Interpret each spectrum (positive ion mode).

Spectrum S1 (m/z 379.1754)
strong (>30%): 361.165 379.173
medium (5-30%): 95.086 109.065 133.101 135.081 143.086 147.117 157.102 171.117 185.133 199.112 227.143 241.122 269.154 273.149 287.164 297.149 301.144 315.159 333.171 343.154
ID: Unassigned. Retention 479 s.

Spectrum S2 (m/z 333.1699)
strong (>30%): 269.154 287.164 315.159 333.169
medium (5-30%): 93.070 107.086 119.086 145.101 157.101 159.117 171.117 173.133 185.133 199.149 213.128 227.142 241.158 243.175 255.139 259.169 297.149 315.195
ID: Composition C19H25O5+; not identified further. Confidence 1.00. Retention 480 s.
Peak assignments: 333.169 precursor | 315.159 C19H23O4+ loss of H2O | 297.149 C19H21O3+ loss of 2 H2O | 287.164 C18H23O3+ loss of CH2O2 | 269.154 C18H21O2+ loss of CH2O2 + H2O | 259.169 C17H23O2+ loss of C2H2O3 | 255.139 C17H19O2+ loss of C2H6O3 | 243.175 C17H23O+ loss of C2H2O4 | 227.142 C16H19O+ | 213.128 C15H17O+ | 199.149 C15H19+ | 185.133 C14H17+ | 173.133 C13H17+ | 171.117 C13H15+ | 159.117 C12H15+ | 157.101 C12H13+ | 145.101 C11H13+ | 119.086 C9H11+ | 107.086 C8H11+ | 93.070 C7H9+

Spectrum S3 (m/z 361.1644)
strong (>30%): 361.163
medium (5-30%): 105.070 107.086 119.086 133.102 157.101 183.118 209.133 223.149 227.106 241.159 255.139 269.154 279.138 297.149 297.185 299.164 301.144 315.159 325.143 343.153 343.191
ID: Composition C20H25O6+; not identified further. Possibly formed in the source. Confidence 1.00. Retention 482 s.
Peak assignments: 361.163 precursor | 343.153 C20H23O5+ loss of H2O | 325.143 C20H21O4+ loss of 2 H2O | 315.159 C19H23O4+ loss of CH2O2 | 301.144 C18H21O4+ loss of C2H4O2 | 299.164 C19H23O3+ loss of CH2O3 | 297.149 C19H21O3+ loss of CH2O2 + H2O | 279.138 C19H19O2+ loss of CH6O4 | 269.154 C18H21O2+ loss of C2H4O4 | 255.139 C17H19O2+ | 241.159 C17H21O+ | 227.106 C15H15O2+ | 223.149 C17H19+ | 209.133 C16H17+ | 183.118 C14H15+ | 157.101 C12H13+ | 133.102 C10H13+ | 119.086 C9H11+ | 107.086 C8H11+ | 105.070 C8H9+

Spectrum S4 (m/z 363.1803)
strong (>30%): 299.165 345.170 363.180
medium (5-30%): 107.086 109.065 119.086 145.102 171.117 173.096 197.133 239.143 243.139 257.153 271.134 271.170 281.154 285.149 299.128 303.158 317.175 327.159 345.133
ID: C20H27O6+; most likely C20H26O6 as [M+H]+. No structure assigned. Confidence 0.93. Retention 483 s.
Peak assignments: 363.180 precursor | 345.170 C20H25O5+ loss of H2O | 327.159 C20H23O4+ loss of 2 H2O | 317.175 C19H25O4+ loss of CH2O2 | 303.158 C18H23O4+ loss of C2H4O2 | 299.165 C19H23O3+ loss of CH2O2 + H2O | 299.128 C18H19O4+ loss of C2H8O2 | 285.149 C18H21O3+ loss of C2H6O3 | 281.154 C19H21O2+ loss of CH6O4 | 271.170 C18H23O2+ loss of C2H4O4 | 271.134 C17H19O3+ loss of C3H8O3 | 257.153 C17H21O2+ | 243.139 C16H19O2+ | 239.143 C17H19O+ | 197.133 C15H17+ | 173.096 C12H13O+ | 171.117 C13H15+ | 145.102 C11H13+ | 119.086 C9H11+ | 109.065 C7H9O+ | 107.086 C8H11+

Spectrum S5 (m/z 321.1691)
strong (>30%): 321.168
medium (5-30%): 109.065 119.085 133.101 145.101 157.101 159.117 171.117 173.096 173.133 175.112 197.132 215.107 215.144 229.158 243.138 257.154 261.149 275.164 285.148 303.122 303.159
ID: Not annotated. Retention 483 s.

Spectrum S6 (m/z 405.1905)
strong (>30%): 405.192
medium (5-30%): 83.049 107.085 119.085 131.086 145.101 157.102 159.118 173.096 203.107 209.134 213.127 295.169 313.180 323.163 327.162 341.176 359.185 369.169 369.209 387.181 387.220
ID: C22H29O7+; most likely C22H28O7 as [M+H]+. No structure assigned. Confidence 0.85. Retention 484 s.
Peak assignments: 405.192 precursor | 387.181 C22H27O6+ loss of H2O | 369.169 C22H25O5+ loss of 2 H2O | 359.185 C21H27O5+ loss of CH2O2 | 341.176 C21H25O4+ loss of CH2O2 + H2O | 313.180 C20H25O3+ loss of C2H4O4 | 295.169 C20H23O2+ | 213.127 C15H17O+ | 209.134 C16H17+ | 203.107 C13H15O2+ | 173.096 C12H13O+ | 159.118 C12H15+ | 157.102 C12H13+ | 145.101 C11H13+ | 131.086 C10H11+ | 119.085 C9H11+ | 107.085 C8H11+ | 83.049 C5H7O+

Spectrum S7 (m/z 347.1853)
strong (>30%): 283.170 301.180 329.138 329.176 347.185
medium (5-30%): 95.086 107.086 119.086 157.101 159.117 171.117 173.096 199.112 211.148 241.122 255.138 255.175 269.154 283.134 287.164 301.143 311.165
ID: Composition C20H27O5+; not identified further. Confidence 1.00. Retention 484 s.
Peak assignments: 347.185 precursor | 329.176 C20H25O4+ loss of H2O | 311.165 C20H23O3+ loss of 2 H2O | 301.180 C19H25O3+ loss of CH2O2 | 301.143 C18H21O4+ loss of C2H6O | 287.164 C18H23O3+ loss of C2H4O2 | 283.170 C19H23O2+ loss of CH2O2 + H2O | 283.134 C18H19O3+ loss of C2H8O2 | 269.154 C18H21O2+ loss of C2H6O3 | 255.175 C18H23O+ loss of C2H4O4 | 255.138 C17H19O2+ loss of C3H8O3 | 241.122 C16H17O2+ | 211.148 C16H19+ | 199.112 C14H15O+ | 173.096 C12H13O+ | 171.117 C13H15+ | 159.117 C12H15+ | 157.101 C12H13+ | 119.086 C9H11+ | 107.086 C8H11+ | 95.086 C7H11+

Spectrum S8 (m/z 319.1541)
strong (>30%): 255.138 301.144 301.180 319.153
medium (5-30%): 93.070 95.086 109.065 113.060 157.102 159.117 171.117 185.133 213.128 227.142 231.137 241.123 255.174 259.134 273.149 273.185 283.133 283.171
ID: Composition C18H23O5+; not identified further. Confidence 1.00. Retention 485 s.
Peak assignments: 319.153 precursor | 301.144 C18H21O4+ loss of H2O | 283.133 C18H19O3+ loss of 2 H2O | 273.149 C17H21O3+ loss of CH2O2 | 259.134 C16H19O3+ loss of C2H4O2 | 255.138 C17H19O2+ loss of CH2O2 + H2O | 241.123 C16H17O2+ loss of C2H6O3 | 231.137 C15H19O2+ loss of C3H4O3 | 227.142 C16H19O+ loss of C2H4O4 | 213.128 C15H17O+ | 185.133 C14H17+ | 171.117 C13H15+ | 159.117 C12H15+ | 157.102 C12H13+ | 113.060 C6H9O2+ | 109.065 C7H9O+ | 95.086 C7H11+ | 93.070 C7H9+

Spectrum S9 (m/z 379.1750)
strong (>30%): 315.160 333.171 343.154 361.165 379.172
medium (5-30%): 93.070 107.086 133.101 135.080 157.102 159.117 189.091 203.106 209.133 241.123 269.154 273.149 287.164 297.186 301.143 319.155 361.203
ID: Unknown. Retention 485 s.

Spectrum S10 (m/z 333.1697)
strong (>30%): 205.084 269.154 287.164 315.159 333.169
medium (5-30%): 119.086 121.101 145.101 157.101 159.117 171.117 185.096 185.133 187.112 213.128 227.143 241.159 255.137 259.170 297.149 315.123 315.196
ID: Composition C19H25O5+; not identified further. Confidence 1.00. Retention 486 s.
Peak assignments: 333.169 precursor | 315.159 C19H23O4+ loss of H2O | 297.149 C19H21O3+ loss of 2 H2O | 287.164 C18H23O3+ loss of CH2O2 | 269.154 C18H21O2+ loss of CH2O2 + H2O | 259.170 C17H23O2+ loss of C2H2O3 | 241.159 C17H21O+ loss of C2H4O4 | 227.143 C16H19O+ | 213.128 C15H17O+ | 187.112 C13H15O+ | 185.133 C14H17+ | 185.096 C13H13O+ | 171.117 C13H15+ | 159.117 C12H15+ | 157.101 C12H13+ | 145.101 C11H13+ | 121.101 C9H13+ | 119.086 C9H11+

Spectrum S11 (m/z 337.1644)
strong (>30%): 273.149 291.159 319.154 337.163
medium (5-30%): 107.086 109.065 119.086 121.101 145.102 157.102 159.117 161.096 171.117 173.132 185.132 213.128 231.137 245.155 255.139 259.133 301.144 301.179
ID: Not annotated. Retention 486 s.

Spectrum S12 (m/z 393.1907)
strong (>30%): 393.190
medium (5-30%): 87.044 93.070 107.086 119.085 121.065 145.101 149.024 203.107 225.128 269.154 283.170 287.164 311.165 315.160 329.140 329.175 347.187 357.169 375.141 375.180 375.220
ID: C21H29O7+; most likely C21H28O7 as [M+H]+. No structure assigned. Confidence 0.72. Retention 488 s.
Peak assignments: 393.190 precursor | 375.180 C21H27O6+ loss of H2O | 357.169 C21H25O5+ loss of 2 H2O | 329.175 C20H25O4+ loss of CH2O2 + H2O | 315.160 C19H23O4+ loss of C2H6O3 | 311.165 C20H23O3+ loss of CH6O4 | 287.164 C18H23O3+ | 283.170 C19H23O2+ | 269.154 C18H21O2+ | 225.128 C16H17O+ | 203.107 C13H15O2+ | 149.024 C8H5O3+ | 145.101 C11H13+ | 121.065 C8H9O+ | 119.085 C9H11+ | 107.086 C8H11+ | 93.070 C7H9+ | 87.044 C4H7O2+
Structure candidates for C21H28O7 [M+H]+, most likely first: 6% Picrasin G, COC1=C(C)C2(O)CC(=O)OC3CC4C(C)CC(O)C(=O)C4(C)C(C1=O)C32C | 5% CC1=CC(=O)C(O)C2(C)C1CC1OC(=O)C(O)C3C4(C)OCC13C2C(O)C4C | 89% something else

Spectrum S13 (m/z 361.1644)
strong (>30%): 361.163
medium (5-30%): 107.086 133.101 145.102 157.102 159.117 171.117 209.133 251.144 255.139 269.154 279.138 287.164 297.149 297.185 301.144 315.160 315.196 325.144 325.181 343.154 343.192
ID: Composition C20H25O6+; not identified further. Confidence 1.00. Retention 488 s.
Peak assignments: 361.163 precursor | 343.154 C20H23O5+ loss of H2O | 325.144 C20H21O4+ loss of 2 H2O | 315.160 C19H23O4+ loss of CH2O2 | 301.144 C18H21O4+ loss of C2H4O2 | 297.149 C19H21O3+ loss of CH2O2 + H2O | 287.164 C18H23O3+ loss of C2H2O3 | 279.138 C19H19O2+ loss of CH6O4 | 269.154 C18H21O2+ loss of C2H4O4 | 255.139 C17H19O2+ | 251.144 C18H19O+ | 209.133 C16H17+ | 171.117 C13H15+ | 159.117 C12H15+ | 157.102 C12H13+ | 145.102 C11H13+ | 133.101 C10H13+ | 107.086 C8H11+

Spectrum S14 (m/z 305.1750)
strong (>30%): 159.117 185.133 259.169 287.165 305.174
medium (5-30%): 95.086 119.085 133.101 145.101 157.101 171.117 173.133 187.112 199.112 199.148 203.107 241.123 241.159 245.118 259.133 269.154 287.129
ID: Composition C18H25O4+; not identified further. Confidence 1.00. Retention 489 s.
Peak assignments: 305.174 precursor | 287.165 C18H23O3+ loss of H2O | 269.154 C18H21O2+ loss of 2 H2O | 259.169 C17H23O2+ loss of CH2O2 | 259.133 C16H19O3+ loss of C2H6O | 245.118 C15H17O3+ loss of C3H8O | 241.159 C17H21O+ loss of CH2O2 + H2O | 241.123 C16H17O2+ loss of C2H8O2 | 203.107 C13H15O2+ | 199.148 C15H19+ | 199.112 C14H15O+ | 187.112 C13H15O+ | 185.133 C14H17+ | 173.133 C13H17+ | 171.117 C13H15+ | 159.117 C12H15+ | 157.101 C12H13+ | 145.101 C11H13+ | 133.101 C10H13+ | 119.085 C9H11+ | 95.086 C7H11+

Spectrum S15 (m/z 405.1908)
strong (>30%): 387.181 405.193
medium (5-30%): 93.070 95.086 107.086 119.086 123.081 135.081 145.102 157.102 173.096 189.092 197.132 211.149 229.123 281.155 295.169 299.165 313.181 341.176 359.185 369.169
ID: C22H29O7+; most likely C22H28O7 as [M+H]+. No structure assigned. Confidence 0.84. Retention 491 s.
Peak assignments: 405.193 precursor | 387.181 C22H27O6+ loss of H2O | 369.169 C22H25O5+ loss of 2 H2O | 359.185 C21H27O5+ loss of CH2O2 | 341.176 C21H25O4+ loss of CH2O2 + H2O | 313.181 C20H25O3+ loss of C2H4O4 | 299.165 C19H23O3+ | 295.169 C20H23O2+ | 281.155 C19H21O2+ | 229.123 C15H17O2+ | 197.132 C15H17+ | 189.092 C12H13O2+ | 173.096 C12H13O+ | 157.102 C12H13+ | 145.102 C11H13+ | 135.081 C9H11O+ | 123.081 C8H11O+ | 119.086 C9H11+ | 107.086 C8H11+ | 95.086 C7H11+ | 93.070 C7H9+

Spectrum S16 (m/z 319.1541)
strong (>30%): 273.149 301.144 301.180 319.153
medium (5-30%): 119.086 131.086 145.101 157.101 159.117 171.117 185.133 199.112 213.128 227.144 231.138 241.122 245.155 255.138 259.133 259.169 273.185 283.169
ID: Composition C18H23O5+; not identified further. Confidence 1.00. Retention 491 s.
Peak assignments: 319.153 precursor | 301.144 C18H21O4+ loss of H2O | 273.149 C17H21O3+ loss of CH2O2 | 259.133 C16H19O3+ loss of C2H4O2 | 255.138 C17H19O2+ loss of CH2O2 + H2O | 241.122 C16H17O2+ loss of C2H6O3 | 231.138 C15H19O2+ loss of C3H4O3 | 227.144 C16H19O+ loss of C2H4O4 | 213.128 C15H17O+ | 199.112 C14H15O+ | 185.133 C14H17+ | 171.117 C13H15+ | 159.117 C12H15+ | 157.101 C12H13+ | 145.101 C11H13+ | 131.086 C10H11+ | 119.086 C9H11+

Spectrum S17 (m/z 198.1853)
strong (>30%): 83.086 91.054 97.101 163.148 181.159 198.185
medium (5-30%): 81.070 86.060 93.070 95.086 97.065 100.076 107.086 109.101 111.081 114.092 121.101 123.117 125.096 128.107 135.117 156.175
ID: Level 3: related to the [M+H-H2O]+ ion of 3-hydroxylauric acid, CCCCCCCCCC(O)CC(=O)O, with +HN -O (-0.9840 Da). That gives C12H24NO+. Probably O replaced by NH (such as acid to amide); the site is not known. The formula is firmer than the structure. Retention 493 s.
Peak assignments: 198.185 precursor | 181.159 C12H21O+ loss of NH3 | 163.148 C12H19+ loss of H2O + NH3 | 135.117 C10H15+ loss of C2H9NO | 128.107 C7H14NO+ loss of C5H10 | 125.096 C8H13O+ loss of C4H11N | 123.117 C9H15+ loss of C3H9NO | 121.101 C9H13+ loss of C3H11NO | 114.092 C6H12NO+ loss of C6H12 | 111.081 C7H11O+ loss of C5H13N | 109.101 C8H13+ loss of C4H11NO | 107.086 C8H11+ loss of C4H13NO | 100.076 C5H10NO+ loss of C7H14 | 97.101 C7H13+ | 97.065 C6H9O+ | 95.086 C7H11+ | 93.070 C7H9+ | 86.060 C4H8NO+ | 83.086 C6H11+ | 81.070 C6H9+

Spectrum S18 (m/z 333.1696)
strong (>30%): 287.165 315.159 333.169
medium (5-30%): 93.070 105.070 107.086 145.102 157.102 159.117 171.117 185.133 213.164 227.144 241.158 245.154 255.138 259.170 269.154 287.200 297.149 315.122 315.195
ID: Composition C19H25O5+; not identified further. Confidence 1.00. Retention 495 s.
Peak assignments: 333.169 precursor | 315.159 C19H23O4+ loss of H2O | 297.149 C19H21O3+ loss of 2 H2O | 287.165 C18H23O3+ loss of CH2O2 | 269.154 C18H21O2+ loss of CH2O2 + H2O | 259.170 C17H23O2+ loss of C2H2O3 | 255.138 C17H19O2+ loss of C2H6O3 | 245.154 C16H21O2+ loss of C3H4O3 | 241.158 C17H21O+ loss of C2H4O4 | 227.144 C16H19O+ | 213.164 C16H21+ | 185.133 C14H17+ | 171.117 C13H15+ | 159.117 C12H15+ | 157.102 C12H13+ | 145.102 C11H13+ | 107.086 C8H11+ | 105.070 C8H9+ | 93.070 C7H9+

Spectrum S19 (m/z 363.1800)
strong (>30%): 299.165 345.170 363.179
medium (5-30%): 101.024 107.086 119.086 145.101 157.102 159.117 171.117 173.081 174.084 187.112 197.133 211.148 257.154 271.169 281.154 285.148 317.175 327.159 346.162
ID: C20H27O6+; most likely C20H26O6 as [M+H]+. No structure assigned. Confidence 0.82. Retention 495 s.
Peak assignments: 363.179 precursor | 345.170 C20H25O5+ loss of H2O | 327.159 C20H23O4+ loss of 2 H2O | 317.175 C19H25O4+ loss of CH2O2 | 299.165 C19H23O3+ loss of CH2O2 + H2O | 285.148 C18H21O3+ loss of C2H6O3 | 281.154 C19H21O2+ loss of CH6O4 | 271.169 C18H23O2+ loss of C2H4O4 | 257.154 C17H21O2+ | 211.148 C16H19+ | 197.133 C15H17+ | 187.112 C13H15O+ | 173.081 C8H13O4+ | 171.117 C13H15+ | 159.117 C12H15+ | 157.102 C12H13+ | 145.101 C11H13+ | 119.086 C9H11+ | 107.086 C8H11+ | 101.024 C4H5O3+

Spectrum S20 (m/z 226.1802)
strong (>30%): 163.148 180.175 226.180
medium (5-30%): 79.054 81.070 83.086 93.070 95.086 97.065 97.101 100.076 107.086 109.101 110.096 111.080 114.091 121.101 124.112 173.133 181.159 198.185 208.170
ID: Level 3: related to the [M+H-H2O]+ ion of Brassylic acid, O=C(O)CCCCCCCCCCCC(=O)O, with +HN -O (-0.9840 Da). Ion formula C13H24NO2+. Reads as O replaced by NH (such as acid to amide). The link is tentative. Retention 498 s.
Peak assignments: 226.180 precursor | 208.170 C13H22NO+ loss of H2O | 181.159 C12H21O+ loss of CH3NO | 180.175 C12H22N+ loss of CH2O2 | 173.133 C13H17+ loss of 2 H2O + NH3 | 163.148 C12H19+ loss of CH5NO2 | 124.112 C8H14N+ | 121.101 C9H13+ | 114.091 C6H12NO+ | 111.080 C7H11O+ | 110.096 C7H12N+ | 109.101 C8H13+ | 107.086 C8H11+ | 100.076 C5H10NO+ | 97.101 C7H13+ | 97.065 C6H9O+ | 95.086 C7H11+ | 93.070 C7H9+ | 83.086 C6H11+ | 81.070 C6H9+ | 79.054 C6H7+

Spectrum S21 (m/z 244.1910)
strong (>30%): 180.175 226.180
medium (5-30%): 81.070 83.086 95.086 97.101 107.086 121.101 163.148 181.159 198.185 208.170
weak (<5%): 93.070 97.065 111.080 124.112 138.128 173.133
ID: C13H26NO3+; most likely C13H25NO3 as [M+H]+. No structure assigned. Confidence 0.99. Retention 499 s.
Peak assignments: 226.180 C13H24NO2+ loss of H2O | 208.170 C13H22NO+ loss of 2 H2O | 198.185 C12H24NO+ loss of CH2O2 | 181.159 C12H21O+ loss of CH5NO2 | 180.175 C12H22N+ loss of CH2O2 + H2O | 173.133 C13H17+ loss of H9NO3 | 163.148 C12H19+ loss of CH7NO3 | 121.101 C9H13+ | 107.086 C8H11+ | 97.101 C7H13+ | 95.086 C7H11+ | 83.086 C6H11+ | 81.070 C6H9+
Structure candidates for C13H25NO3 [M+H]+, most likely first: 21% 13-amino-13-oxotridecanoic acid, NC(=O)CCCCCCCCCCCC(=O)O (in silico) | 79% something else

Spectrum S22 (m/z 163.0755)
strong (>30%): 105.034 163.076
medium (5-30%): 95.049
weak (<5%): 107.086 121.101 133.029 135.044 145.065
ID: Composition C10H11O2+; not identified further. Confidence 1.00. Retention 500 s.
Peak assignments: 163.076 precursor | 105.034 C7H5O+ loss of C3H6O | 95.049 C6H7O+ loss of C4H4O

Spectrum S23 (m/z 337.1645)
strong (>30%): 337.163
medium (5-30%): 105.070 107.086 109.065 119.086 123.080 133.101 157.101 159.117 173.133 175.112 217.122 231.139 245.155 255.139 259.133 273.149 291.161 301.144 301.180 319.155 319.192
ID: No confident match or formula. Retention 501 s.

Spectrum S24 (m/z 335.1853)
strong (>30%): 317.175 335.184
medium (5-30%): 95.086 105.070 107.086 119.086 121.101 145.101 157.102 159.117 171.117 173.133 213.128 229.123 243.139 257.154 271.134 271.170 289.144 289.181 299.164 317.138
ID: Composition C19H27O5+; not identified further. Confidence 1.00. Retention 502 s.
Peak assignments: 335.184 precursor | 317.175 C19H25O4+ loss of H2O | 299.164 C19H23O3+ loss of 2 H2O | 289.181 C18H25O3+ loss of CH2O2 | 289.144 C17H21O4+ loss of C2H6O | 271.170 C18H23O2+ loss of CH2O2 + H2O | 271.134 C17H19O3+ loss of C2H8O2 | 257.154 C17H21O2+ loss of C2H6O3 | 243.139 C16H19O2+ loss of C3H8O3 | 229.123 C15H17O2+ | 213.128 C15H17O+ | 173.133 C13H17+ | 171.117 C13H15+ | 159.117 C12H15+ | 157.102 C12H13+ | 145.101 C11H13+ | 121.101 C9H13+ | 119.086 C9H11+ | 107.086 C8H11+ | 105.070 C8H9+ | 95.086 C7H11+

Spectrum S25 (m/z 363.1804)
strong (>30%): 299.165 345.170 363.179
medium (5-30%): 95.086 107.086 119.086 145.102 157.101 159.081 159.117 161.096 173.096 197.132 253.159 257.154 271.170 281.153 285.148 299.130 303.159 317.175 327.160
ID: C20H27O6+; most likely C20H26O6 as [M+H]+. No structure assigned. Confidence 0.91. Retention 503 s.
Peak assignments: 363.179 precursor | 345.170 C20H25O5+ loss of H2O | 327.160 C20H23O4+ loss of 2 H2O | 317.175 C19H25O4+ loss of CH2O2 | 303.159 C18H23O4+ loss of C2H4O2 | 299.165 C19H23O3+ loss of CH2O2 + H2O | 285.148 C18H21O3+ loss of C2H6O3 | 281.153 C19H21O2+ loss of CH6O4 | 271.170 C18H23O2+ loss of C2H4O4 | 257.154 C17H21O2+ | 253.159 C18H21O+ | 197.132 C15H17+ | 173.096 C12H13O+ | 161.096 C11H13O+ | 159.117 C12H15+ | 159.081 C11H11O+ | 157.101 C12H13+ | 145.102 C11H13+ | 119.086 C9H11+ | 107.086 C8H11+ | 95.086 C7H11+

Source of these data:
Source given for the study: environmental samples
Mass spectrometer: Q Exactive
Extract: solid phase extraction (PPL), methanol
Method: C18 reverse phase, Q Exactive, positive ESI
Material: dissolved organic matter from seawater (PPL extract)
Project: Lab ETNP 2017 and 2018
Tags: DOM, marine metabolomes
